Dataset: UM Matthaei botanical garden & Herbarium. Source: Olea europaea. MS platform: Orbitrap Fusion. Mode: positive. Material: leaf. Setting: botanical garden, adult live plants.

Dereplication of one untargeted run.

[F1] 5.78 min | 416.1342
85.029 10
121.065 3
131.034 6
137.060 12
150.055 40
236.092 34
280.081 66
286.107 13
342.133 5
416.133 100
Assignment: Level 4: C21H22NO8+.
Peak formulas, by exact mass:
85.029 C4H5O2+
121.065 C8H9O+
131.034 C5H7O4+
150.055 C8H8NO2+
236.092 C12H14NO4+
280.081 C13H14NO6+
286.107 C16H16NO4+
342.133 C19H20NO5+ (C2H2O3 lost)
416.133 C21H22NO8+ precursor

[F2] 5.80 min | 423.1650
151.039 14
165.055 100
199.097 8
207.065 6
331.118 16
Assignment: The ion is C21H27O9+. Confidence 0.94.
Peak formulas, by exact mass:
151.039 C8H7O3+
165.055 C9H9O3+
199.097 C10H15O4+
207.065 C11H11O4+
331.118 C18H19O6+ (C3H8O3 lost)

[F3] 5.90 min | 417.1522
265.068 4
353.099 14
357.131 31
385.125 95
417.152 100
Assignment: C20H26NaO8+; most likely C20H26O8 as [M+Na]+. No structure assigned. Class: Phenols. Confidence 0.99.
Peak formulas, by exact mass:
265.068 C11H14NaO6+
357.131 C18H22NaO6+ (C2H4O2 lost)
385.125 C19H22NaO7+ (CH4O lost)
417.152 C20H26NaO8+ precursor

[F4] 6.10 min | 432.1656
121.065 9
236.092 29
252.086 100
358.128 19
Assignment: Tentative composition C22H26NO8+. Confidence 0.71.
Peak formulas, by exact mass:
121.065 C8H9O+
236.092 C12H14NO4+
252.086 C12H14NO5+
358.128 C19H20NO6+ (C3H6O2 lost)

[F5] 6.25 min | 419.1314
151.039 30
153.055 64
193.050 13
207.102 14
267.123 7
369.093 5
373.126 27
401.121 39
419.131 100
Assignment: The ion is C19H24NaO9+. May be an in-source fragment. Confidence 0.92.
Peak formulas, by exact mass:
151.039 C8H7O3+
153.055 C8H9O3+
193.050 C10H9O4+
207.102 C12H15O3+
267.123 C14H19O5+
373.126 C18H22NaO7+ (CH2O2 lost)
401.121 C19H22NaO8+ (H2O lost)
419.131 C19H24NaO9+ precursor

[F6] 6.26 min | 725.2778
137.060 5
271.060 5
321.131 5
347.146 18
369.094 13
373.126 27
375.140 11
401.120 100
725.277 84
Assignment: Unassigned.

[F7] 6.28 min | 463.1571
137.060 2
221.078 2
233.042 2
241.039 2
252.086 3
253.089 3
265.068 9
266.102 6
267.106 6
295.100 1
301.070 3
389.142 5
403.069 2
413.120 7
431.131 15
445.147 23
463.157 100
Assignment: C21H28NaO10+; most likely C21H28O10 as [M+Na]+. No structure assigned. Confidence 0.98.
Peak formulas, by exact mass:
221.078 C10H14NaO4+
233.042 C10H10NaO5+
265.068 C11H14NaO6+
295.100 C9H20NaO9+
431.131 C20H24NaO9+ (CH4O lost)
445.147 C21H26NaO9+ (H2O lost)
463.157 C21H28NaO10+ precursor

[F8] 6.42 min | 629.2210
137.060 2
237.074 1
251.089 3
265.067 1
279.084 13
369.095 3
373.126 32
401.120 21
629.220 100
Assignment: C30H38NaO13+; most likely C30H38O13 as [M+Na]+. No structure assigned. Confidence 0.94.
Peak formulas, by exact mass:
237.074 C10H14NaO5+
251.089 C11H16NaO5+
265.067 C11H14NaO6+
279.084 C12H16NaO6+
369.095 C18H18NaO7+
373.126 C18H22NaO7+
401.120 C19H22NaO8+
629.220 C30H38NaO13+ precursor

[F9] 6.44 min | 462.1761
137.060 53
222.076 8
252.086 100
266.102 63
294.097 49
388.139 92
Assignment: The ion is C23H28NO9+. Confidence 0.98.
Peak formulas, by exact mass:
222.076 C11H12NO4+
252.086 C12H14NO5+
266.102 C13H16NO5+
294.097 C14H16NO6+
388.139 C20H22NO7+ (C3H6O2 lost)

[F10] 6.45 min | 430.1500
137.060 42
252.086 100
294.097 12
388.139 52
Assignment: The ion is C22H24NO8+. Confidence 0.97.
Peak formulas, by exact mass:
252.086 C12H14NO5+
294.097 C14H16NO6+
388.139 C20H22NO7+ (C2H2O lost)

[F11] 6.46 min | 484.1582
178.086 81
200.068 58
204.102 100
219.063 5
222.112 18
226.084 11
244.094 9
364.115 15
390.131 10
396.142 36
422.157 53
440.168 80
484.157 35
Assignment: C23H27NNaO9+; most likely C23H27NO9 as [M+Na]+. No structure assigned. This ion alone may not settle the call. Confidence 0.91.
Peak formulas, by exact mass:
178.086 C10H12NO2+
200.068 C10H11NNaO2+
204.102 C12H14NO2+
219.063 C10H12NaO4+
222.112 C12H16NO3+
226.084 C12H13NNaO2+
244.094 C12H15NNaO3+
364.115 C19H19NNaO5+
390.131 C21H21NNaO5+ (C2H6O4 lost)
396.142 C20H23NNaO6+ (C3H4O3 lost)
422.157 C22H25NNaO6+ (CH2O3 lost)
440.168 C22H27NNaO7+ (CO2 lost)
484.157 C23H27NNaO9+ precursor

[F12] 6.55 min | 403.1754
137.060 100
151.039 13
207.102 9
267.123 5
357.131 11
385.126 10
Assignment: The ion is C22H27O7+. Confidence 0.94.
Peak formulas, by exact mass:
151.039 C8H7O3+
207.102 C12H15O3+
267.123 C14H19O5+

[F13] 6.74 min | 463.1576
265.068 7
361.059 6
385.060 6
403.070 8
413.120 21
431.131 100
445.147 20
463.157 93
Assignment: C21H28NaO10+; most likely C21H28O10 as [M+Na]+. No structure assigned. Confidence 0.94.
Peak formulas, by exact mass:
265.068 C11H14NaO6+
431.131 C20H24NaO9+ (CH4O lost)
445.147 C21H26NaO9+ (H2O lost)
463.157 C21H28NaO10+ precursor

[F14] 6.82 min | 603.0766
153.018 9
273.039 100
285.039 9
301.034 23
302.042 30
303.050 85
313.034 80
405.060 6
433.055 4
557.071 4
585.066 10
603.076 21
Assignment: The ion is C30H19O14+. Confidence 0.99.
Peak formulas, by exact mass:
153.018 C7H5O4+
273.039 C14H9O6+
285.039 C15H9O6+
301.034 C15H9O7+
302.042 C15H10O7+•
303.050 C15H11O7+
313.034 C16H9O7+
405.060 C22H13O8+
433.055 C23H13O9+
557.071 C29H17O12+ (CH2O2 lost)
585.066 C30H17O13+ (H2O lost)
603.076 C30H19O14+ precursor

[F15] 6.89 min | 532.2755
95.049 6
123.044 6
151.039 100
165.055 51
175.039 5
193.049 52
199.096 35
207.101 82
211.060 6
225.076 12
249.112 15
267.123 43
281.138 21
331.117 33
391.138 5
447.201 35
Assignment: C25H42NO11+; most likely C25H38O11 as [M+NH4]+. No structure assigned. Confidence 0.97.
Chance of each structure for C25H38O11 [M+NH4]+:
18% CC=C1C(OC2OC(CO)C(O)C(O)C2O)OC=C(C(=O)OC)C1CC(=O)OCCC1CCCCC1
82% other
Peak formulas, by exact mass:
95.049 C6H7O+
123.044 C7H7O2+
151.039 C8H7O3+
165.055 C9H9O3+
175.039 C10H7O3+
193.049 C10H9O4+
199.096 C10H15O4+
207.101 C12H15O3+
211.060 C10H11O5+
225.076 C11H13O5+
249.112 C14H17O4+
267.123 C14H19O5+
281.138 C15H21O5+
447.201 C24H31O8+ (CH11NO3 lost)

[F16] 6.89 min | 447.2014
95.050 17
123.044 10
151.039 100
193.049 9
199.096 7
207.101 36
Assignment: The ion is C24H31O8+. Confidence 0.96. Co-elutes with F15, which gives this ion as a fragment: possibly formed in the source.
Peak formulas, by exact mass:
95.050 C6H7O+
123.044 C7H7O2+
151.039 C8H7O3+
193.049 C10H9O4+
199.096 C10H15O4+
207.101 C12H15O3+

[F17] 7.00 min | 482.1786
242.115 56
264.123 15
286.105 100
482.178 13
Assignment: C24H29NNaO8+; most likely C24H29NO8 as [M+Na]+. No structure assigned. Confidence 0.93.
Peak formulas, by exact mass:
242.115 C13H17NNaO2+
264.123 C14H18NO4+
286.105 C14H17NNaO4+
482.178 C24H29NNaO8+ precursor

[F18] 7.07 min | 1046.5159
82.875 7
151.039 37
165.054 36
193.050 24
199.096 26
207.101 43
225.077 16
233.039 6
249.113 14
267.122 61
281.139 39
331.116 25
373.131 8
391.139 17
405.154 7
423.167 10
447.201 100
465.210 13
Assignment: C50H80NO22+; most likely C25H38O11 as [2M+NH4]+. No structure assigned. This ion alone may not settle the call. Confidence 0.90.
Peak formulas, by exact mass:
151.039 C8H7O3+
165.054 C9H9O3+
193.050 C10H9O4+
199.096 C10H15O4+
207.101 C12H15O3+
225.077 C11H13O5+
249.113 C14H17O4+
267.122 C14H19O5+
281.139 C15H21O5+
391.139 C20H23O8+
405.154 C21H25O8+
447.201 C24H31O8+

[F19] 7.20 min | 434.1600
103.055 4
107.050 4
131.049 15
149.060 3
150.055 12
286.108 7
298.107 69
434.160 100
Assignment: Tentative composition C25H24NO6+. Confidence 0.65.
Peak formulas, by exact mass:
103.055 C8H7+
107.050 C7H7O+
131.049 C9H7O+
149.060 C9H9O2+
150.055 C8H8NO2+
286.108 C16H16NO4+
298.107 C17H16NO4+
434.160 C25H24NO6+ precursor

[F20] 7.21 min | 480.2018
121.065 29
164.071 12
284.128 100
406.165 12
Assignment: C27H30NO7+ fits the precursor and fragments; [M+H]+ of C27H29NO7. Structure not assigned.
Peak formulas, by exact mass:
121.065 C8H9O+
164.071 C9H10NO2+
284.128 C17H18NO3+
406.165 C24H24NO5+ (C3H6O2 lost)

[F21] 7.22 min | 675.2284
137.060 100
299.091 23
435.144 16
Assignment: Tentative composition C33H39O15+. Confidence 0.70.
Peak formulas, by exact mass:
299.091 C17H15O5+
435.144 C25H23O7+

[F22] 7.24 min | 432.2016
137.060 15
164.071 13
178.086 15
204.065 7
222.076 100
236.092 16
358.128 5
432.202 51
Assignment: The ion is C23H30NO7+. Confidence 0.94.
Peak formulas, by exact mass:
164.071 C9H10NO2+
178.086 C10H12NO2+
204.065 C11H10NO3+
222.076 C11H12NO4+
236.092 C12H14NO4+
358.128 C19H20NO6+ (C4H10O lost)
432.202 C23H30NO7+ precursor

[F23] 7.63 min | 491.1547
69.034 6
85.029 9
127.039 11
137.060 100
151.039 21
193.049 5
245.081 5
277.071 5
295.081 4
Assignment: The ion is C24H27O11+. Confidence 0.94.
Peak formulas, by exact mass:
69.034 C4H5O+
85.029 C4H5O2+
127.039 C6H7O3+
151.039 C8H7O3+
193.049 C10H9O4+
245.081 C14H13O4+
277.071 C14H13O6+
295.081 C14H15O7+

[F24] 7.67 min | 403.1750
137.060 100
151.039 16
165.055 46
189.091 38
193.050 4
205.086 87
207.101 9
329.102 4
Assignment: Tentative composition C22H27O7+. Confidence 0.86.
Chance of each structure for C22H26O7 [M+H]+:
13% Lariciresinol acetate, COc1cc(CC2COC(c3ccc(O)c(OC)c3)C2COC(C)=O)ccc1O
87% other
Peak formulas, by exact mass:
151.039 C8H7O3+
165.055 C9H9O3+
189.091 C12H13O2+
193.050 C10H9O4+
205.086 C12H13O3+
207.101 C12H15O3+
329.102 C18H17O6+ (C4H10O lost)
